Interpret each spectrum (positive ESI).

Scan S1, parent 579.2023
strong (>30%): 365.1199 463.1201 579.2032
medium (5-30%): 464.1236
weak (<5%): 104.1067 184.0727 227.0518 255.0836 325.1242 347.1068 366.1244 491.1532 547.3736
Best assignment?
Ion C26H36NaO13+, likely [M+Na]+ of C26H36O13; structure open. Observed at 11.3 min.
Assigned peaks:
- 255.0836 = C10H16NaO6+
- 365.1199 = C16H22NaO8+
- 463.1201 = C20H24NaO11+
- 579.2032 = precursor

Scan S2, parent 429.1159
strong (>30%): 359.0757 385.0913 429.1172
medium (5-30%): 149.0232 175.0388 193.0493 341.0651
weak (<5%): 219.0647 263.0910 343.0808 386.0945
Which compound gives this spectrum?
Ion formula C22H21O9+; adduct and structure open. Observed at 10.9 min.
Assigned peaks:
- 149.0232 = C8H5O3+
- 175.0388 = C10H7O3+
- 193.0493 = C10H9O4+
- 341.0651 = C18H13O7+
- 359.0757 = C18H15O8+
- 385.0913 = C20H17O8+
- 429.1172 = precursor

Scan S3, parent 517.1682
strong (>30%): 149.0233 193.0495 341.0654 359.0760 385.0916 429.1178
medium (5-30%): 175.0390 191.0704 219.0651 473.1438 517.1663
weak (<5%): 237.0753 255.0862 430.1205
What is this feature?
Ion formula C26H29O11+; adduct and structure open. Observed at 11.3 min.
Assigned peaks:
- 149.0233 = C8H5O3+
- 175.0390 = C10H7O3+
- 191.0704 = C11H11O3+
- 193.0495 = C10H9O4+
- 219.0651 = C12H11O4+
- 237.0753 = C12H13O5+
- 255.0862 = C12H15O6+
- 341.0654 = C18H13O7+
- 359.0760 = C18H15O8+
- 385.0916 = C20H17O8+
- 429.1178 = C22H21O9+
- 473.1438 = C24H25O10+
- 517.1663 = precursor

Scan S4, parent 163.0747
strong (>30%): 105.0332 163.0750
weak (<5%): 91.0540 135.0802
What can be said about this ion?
Ion C10H11O2+, likely [M+H]+ of C10H10O2; structure open. Observed at 11.0 min.
Chance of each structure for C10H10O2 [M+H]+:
- 6-(furan-2-yl)hex-5-yn-2-one, CC(=O)CCC#Cc1ccco1, p=28%
- Allyl benzoate, C=CCOC(=O)c1ccccc1, p=16%
- 1-(7-methoxycyclohepta-1,3,4,6-tetraen-1-yl)ethanone, COC1=CC=C=CC=C1C(C)=O, p=14%
- other, p=42%
Assigned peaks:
- 105.0332 = C7H5O+
- 163.0750 = precursor

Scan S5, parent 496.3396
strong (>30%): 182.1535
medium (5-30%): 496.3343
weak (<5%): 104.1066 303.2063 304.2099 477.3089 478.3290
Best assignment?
Level 4: C31H45NO4 | [M+H]+. Observed at 10.6 min.
Assigned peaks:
- 182.1535 = C11H20NO+

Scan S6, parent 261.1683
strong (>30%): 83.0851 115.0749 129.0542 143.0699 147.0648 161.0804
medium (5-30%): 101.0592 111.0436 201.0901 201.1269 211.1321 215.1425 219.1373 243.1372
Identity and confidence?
Ion C13H25O5+, likely [M+H]+ of C13H24O5; structure open. Observed at 10.5 min.
Chance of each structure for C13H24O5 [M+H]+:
- 6-O-(6-hydroxyhexyl) 1-O-methyl hexanedioate, COC(=O)CCCCC(=O)OCCCCCCO, p=10%
- other, p=90%
Assigned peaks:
- 83.0851 = C6H11+
- 101.0592 = C5H9O2+
- 111.0436 = C6H7O2+
- 115.0749 = C6H11O2+
- 129.0542 = C6H9O3+
- 143.0699 = C7H11O3+
- 147.0648 = C6H11O4+
- 161.0804 = C7H13O4+
- 211.1321 = C12H19O3+

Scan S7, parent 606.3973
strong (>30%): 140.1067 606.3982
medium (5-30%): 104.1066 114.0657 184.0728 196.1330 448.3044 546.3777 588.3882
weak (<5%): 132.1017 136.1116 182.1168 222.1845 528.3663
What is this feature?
Best formula C34H55NO8 as [M+H]+; not identified further. Observed at 10.7 min.
Assigned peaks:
- 104.1066 = C5H14NO+
- 132.1017 = C6H14NO2+
- 140.1067 = C8H14NO+
- 184.0728 = C9H12O4+•
- 196.1330 = C11H18NO2+
- 222.1845 = C14H24NO+
- 448.3044 = C26H42NO5+
- 528.3663 = C32H50NO5+
- 546.3777 = C32H52NO6+
- 588.3882 = C34H54NO7+
- 606.3982 = precursor

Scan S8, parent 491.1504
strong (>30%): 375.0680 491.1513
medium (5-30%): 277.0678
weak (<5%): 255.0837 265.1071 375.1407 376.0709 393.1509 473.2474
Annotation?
Ion C22H28NaO11+, likely [M+Na]+ of C22H28O11; structure open. Observed at 10.8 min.
Assigned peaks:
- 277.0678 = C12H14NaO6+
- 375.0680 = C16H16NaO9+
- 375.1407 = C18H24NaO7+
- 393.1509 = C18H26NaO8+
- 491.1513 = precursor

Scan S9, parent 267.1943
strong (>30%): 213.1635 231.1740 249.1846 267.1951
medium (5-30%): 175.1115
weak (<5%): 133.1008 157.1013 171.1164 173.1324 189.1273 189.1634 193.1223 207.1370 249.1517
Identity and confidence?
Ion formula C16H27O3+; adduct and structure open. Observed at 10.7 min.
Assigned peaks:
- 171.1164 = C13H15+
- 173.1324 = C13H17+
- 189.1273 = C13H17O+
- 189.1634 = C14H21+
- 207.1370 = C13H19O2+
- 213.1635 = C16H21+
- 231.1740 = C16H23O+
- 249.1846 = C16H25O2+
- 267.1951 = precursor

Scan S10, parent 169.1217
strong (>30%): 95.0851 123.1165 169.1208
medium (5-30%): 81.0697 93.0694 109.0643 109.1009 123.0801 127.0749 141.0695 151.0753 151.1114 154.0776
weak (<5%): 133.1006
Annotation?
Ion formula C10H17O2+; adduct and structure open. Observed at 10.8 min.
Assigned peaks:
- 81.0697 = C6H9+
- 93.0694 = C7H9+
- 95.0851 = C7H11+
- 109.0643 = C7H9O+
- 109.1009 = C8H13+
- 123.0801 = C8H11O+
- 123.1165 = C9H15+
- 127.0749 = C7H11O2+
- 133.1006 = C10H13+
- 151.1114 = C10H15O+
- 169.1208 = precursor

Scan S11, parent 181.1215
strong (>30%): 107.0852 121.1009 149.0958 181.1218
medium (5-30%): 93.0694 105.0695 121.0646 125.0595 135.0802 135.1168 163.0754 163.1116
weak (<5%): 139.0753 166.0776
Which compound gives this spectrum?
Ion formula C11H17O2+; adduct and structure open. Observed at 10.8 min.
Assigned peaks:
- 93.0694 = C7H9+
- 105.0695 = C8H9+
- 107.0852 = C8H11+
- 121.0646 = C8H9O+
- 121.1009 = C9H13+
- 125.0595 = C7H9O2+
- 135.0802 = C9H11O+
- 135.1168 = C10H15+
- 139.0753 = C8H11O2+
- 149.0958 = C10H13O+
- 163.1116 = C11H15O+
- 181.1218 = precursor

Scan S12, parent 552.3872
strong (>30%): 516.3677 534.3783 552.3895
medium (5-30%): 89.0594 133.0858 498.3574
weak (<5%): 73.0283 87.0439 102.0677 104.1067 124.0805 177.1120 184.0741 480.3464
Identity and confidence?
Ion formula C31H54NO7+; adduct and structure open. Observed at 10.8 min.
Assigned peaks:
- 498.3574 = C31H48NO4+
- 516.3677 = C31H50NO5+
- 534.3783 = C31H52NO6+
- 552.3895 = precursor

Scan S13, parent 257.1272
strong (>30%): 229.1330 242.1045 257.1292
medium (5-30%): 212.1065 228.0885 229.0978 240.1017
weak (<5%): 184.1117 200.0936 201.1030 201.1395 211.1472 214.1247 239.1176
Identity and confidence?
Ion formula C15H17N2O2+; adduct and structure open. Observed at 10.9 min.
Assigned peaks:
- 184.1117 = C13H14N+
- 212.1065 = C14H14NO+
- 228.0885 = C13H12N2O2+•
- 229.1330 = C14H17N2O+
- 239.1176 = C15H15N2O+
- 240.1017 = C15H14NO2+
- 242.1045 = C14H14N2O2+•
- 257.1292 = precursor

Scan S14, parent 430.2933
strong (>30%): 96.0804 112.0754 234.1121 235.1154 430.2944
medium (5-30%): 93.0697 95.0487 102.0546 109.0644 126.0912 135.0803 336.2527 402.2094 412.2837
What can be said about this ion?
Ion formula C26H40NO4+; adduct and structure open. Observed at 11.1 min.
Assigned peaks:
- 93.0697 = C7H9+
- 95.0487 = C6H7O+
- 96.0804 = C6H10N+
- 102.0546 = C4H8NO2+
- 109.0644 = C7H9O+
- 112.0754 = C6H10NO+
- 126.0912 = C7H12NO+
- 135.0803 = C9H11O+
- 234.1121 = C13H16NO3+
- 336.2527 = C20H34NO3+
- 412.2837 = C26H38NO3+
- 430.2944 = precursor

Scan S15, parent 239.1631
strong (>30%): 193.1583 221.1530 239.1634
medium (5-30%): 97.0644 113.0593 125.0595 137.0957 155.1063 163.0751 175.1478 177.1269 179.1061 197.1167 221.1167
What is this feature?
Ion formula C14H23O3+; adduct and structure open. Observed at 10.7 min.
Assigned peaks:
- 97.0644 = C6H9O+
- 113.0593 = C6H9O2+
- 125.0595 = C7H9O2+
- 137.0957 = C9H13O+
- 155.1063 = C9H15O2+
- 175.1478 = C13H19+
- 177.1269 = C12H17O+
- 179.1061 = C11H15O2+
- 193.1583 = C13H21O+
- 197.1167 = C11H17O3+
- 221.1530 = C14H21O2+
- 239.1634 = precursor

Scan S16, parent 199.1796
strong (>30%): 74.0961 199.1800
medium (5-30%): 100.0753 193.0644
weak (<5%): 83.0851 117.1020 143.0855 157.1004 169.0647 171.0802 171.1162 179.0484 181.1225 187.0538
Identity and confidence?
Ion C11H23N2O+, likely [M+H]+ of C11H22N2O; structure open. Observed at 11.0 min.
Chance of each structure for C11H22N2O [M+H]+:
- 3-cyclohexyl-1,1-diethylurea, CCN(CC)C(=O)NC1CCCCC1, p=46%
- other, p=54%
Assigned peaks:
- 74.0961 = C4H12N+
- 100.0753 = C5H10NO+
- 117.1020 = C5H13N2O+
- 199.1800 = precursor

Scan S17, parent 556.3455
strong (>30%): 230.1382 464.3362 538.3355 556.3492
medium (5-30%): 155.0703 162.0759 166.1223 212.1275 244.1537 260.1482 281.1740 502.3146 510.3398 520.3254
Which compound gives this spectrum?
Ion formula C29H50NO9+; adduct and structure open. Observed at 10.6 min.
Assigned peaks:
- 155.0703 = C8H11O3+
- 162.0759 = C6H12NO4+
- 166.1223 = C10H16NO+
- 212.1275 = C11H18NO3+
- 230.1382 = C11H20NO4+
- 244.1537 = C12H22NO4+
- 260.1482 = C12H22NO5+
- 281.1740 = C16H25O4+
- 464.3362 = C27H46NO5+
- 502.3146 = C29H44NO6+
- 510.3398 = C28H48NO7+
- 520.3254 = C29H46NO7+
- 538.3355 = C29H48NO8+
- 556.3492 = precursor

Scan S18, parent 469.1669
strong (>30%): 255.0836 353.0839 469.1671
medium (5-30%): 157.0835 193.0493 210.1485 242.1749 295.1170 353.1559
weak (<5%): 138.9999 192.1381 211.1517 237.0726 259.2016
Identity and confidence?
Ion C20H30NaO11+, likely [M+Na]+ of C20H30O11; structure open. Observed at 10.7 min.
Assigned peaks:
- 138.9999 = C4H4NaO4+
- 157.0835 = C6H14NaO3+
- 193.0493 = C10H9O4+
- 237.0726 = C10H14NaO5+
- 255.0836 = C10H16NaO6+
- 259.2016 = C16H28NaO+
- 295.1170 = C15H19O6+
- 353.0839 = C14H18NaO9+
- 353.1559 = C16H26NaO7+
- 469.1671 = precursor

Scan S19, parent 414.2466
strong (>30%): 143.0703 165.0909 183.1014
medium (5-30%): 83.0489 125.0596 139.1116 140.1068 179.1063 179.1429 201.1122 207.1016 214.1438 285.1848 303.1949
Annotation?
Ion formula C21H36NO7+; adduct and structure open. Observed at 10.6 min.
Assigned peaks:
- 83.0489 = C5H7O+
- 125.0596 = C7H9O2+
- 139.1116 = C9H15O+
- 140.1068 = C8H14NO+
- 143.0703 = C7H11O3+
- 165.0909 = C10H13O2+
- 179.1063 = C11H15O2+
- 179.1429 = C12H19O+
- 183.1014 = C10H15O3+
- 201.1122 = C10H17O4+
- 207.1016 = C12H15O3+
- 214.1438 = C11H20NO3+
- 285.1848 = C19H25O2+
- 303.1949 = C19H27O3+

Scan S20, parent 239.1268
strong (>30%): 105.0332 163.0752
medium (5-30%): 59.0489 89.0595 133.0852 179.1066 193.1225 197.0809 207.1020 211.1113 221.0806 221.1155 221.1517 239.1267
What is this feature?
Ion C13H19O4+, likely [M+H]+ of C13H18O4; structure open. Likely class: Benzene and substituted derivatives. Observed at 11.0 min.
Chance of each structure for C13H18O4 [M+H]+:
- 1-(2-hydroxypropoxy)propan-2-yl benzoate, CC(O)COCC(C)OC(=O)c1ccccc1, p=7%
- 1-(1-hydroxypropan-2-yloxy)propan-2-yl benzoate, CC(CO)OCC(C)OC(=O)c1ccccc1, p=4%
- other, p=89%
Assigned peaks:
- 59.0489 = C3H7O+
- 89.0595 = C4H9O2+
- 105.0332 = C7H5O+
- 133.0852 = C6H13O3+
- 163.0752 = C10H11O2+
- 179.1066 = C11H15O2+
- 193.1225 = C12H17O2+
- 197.0809 = C10H13O4+
- 207.1020 = C12H15O3+
- 239.1267 = precursor

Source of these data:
Source given for the study: environmental samples
Acquired on: LTQ Orbitrap Elite
Material: bulk seawater dissolved organic matter
Extract: solid phase extraction, PPL 200 mg
Project: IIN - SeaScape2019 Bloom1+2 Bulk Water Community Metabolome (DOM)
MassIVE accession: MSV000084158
